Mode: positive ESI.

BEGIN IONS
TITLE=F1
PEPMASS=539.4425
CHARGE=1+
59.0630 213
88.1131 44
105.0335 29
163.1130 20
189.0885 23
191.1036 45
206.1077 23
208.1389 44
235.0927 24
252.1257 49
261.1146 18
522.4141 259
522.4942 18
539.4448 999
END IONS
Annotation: The ion is C31H59N2O5+. Another ion of the same compound would help confirm this. RT 329 s.
Assigned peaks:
- 88.1131 C5H14N+
- 105.0335 C7H5O+
- 191.1036 C7H15N2O4+
- 522.4141 C31H56NO5+ loss of NH3
- 539.4448 C31H59N2O5+ precursor

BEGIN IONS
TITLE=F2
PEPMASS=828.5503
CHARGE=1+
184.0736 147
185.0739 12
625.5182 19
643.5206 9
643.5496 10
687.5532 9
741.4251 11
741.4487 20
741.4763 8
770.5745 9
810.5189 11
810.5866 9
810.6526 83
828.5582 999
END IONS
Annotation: PC 40:9, C48H78NO8P, [M+H]+; phosphatidylcholine by its class-specific fragments. RT 320 s.
Assigned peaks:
- 184.0736 C5H15NO4P+
- 643.5206 C41H72O3P+
- 741.4487 C43H66O8P+ loss of C5H13N
- 828.5582 C48H79NO8P+ precursor

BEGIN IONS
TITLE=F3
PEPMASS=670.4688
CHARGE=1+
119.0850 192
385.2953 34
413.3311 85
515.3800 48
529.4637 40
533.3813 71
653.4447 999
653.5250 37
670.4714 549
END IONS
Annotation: Best ion formula, uncertain: C40H64NO7+. RT 323 s.
Assigned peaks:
- 119.0850 C9H11+
- 533.3813 C32H53O6+
- 653.4447 C40H61O7+ loss of NH3
- 670.4714 C40H64NO7+ precursor

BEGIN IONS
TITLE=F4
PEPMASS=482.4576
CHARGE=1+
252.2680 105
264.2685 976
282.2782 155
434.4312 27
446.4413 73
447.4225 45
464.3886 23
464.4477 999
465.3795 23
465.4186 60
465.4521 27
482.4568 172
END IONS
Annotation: Cer 18:1;O2/12:0, C30H59NO3, [M+H]+; ceramide by its class-specific fragments. RT 328 s.
Assigned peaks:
- 252.2680 C17H34N+
- 264.2685 C18H34N+
- 282.2782 C18H36NO+
- 464.4477 C30H58NO2+ loss of H2O
- 482.4568 C30H60NO3+ precursor

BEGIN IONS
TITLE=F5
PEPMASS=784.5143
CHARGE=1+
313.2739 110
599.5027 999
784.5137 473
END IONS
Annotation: The ion is C42H75NO10P+. RT 324 s.
Assigned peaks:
- 313.2739 C19H37O3+
- 599.5027 C39H67O4+
- 784.5137 C42H75NO10P+ precursor

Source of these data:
Sample origin: Mus musculus
Sample metadata: treatment: palmitate + oleate; method: QTOF positive mode; material: macrophages; genotype: wild type
Title: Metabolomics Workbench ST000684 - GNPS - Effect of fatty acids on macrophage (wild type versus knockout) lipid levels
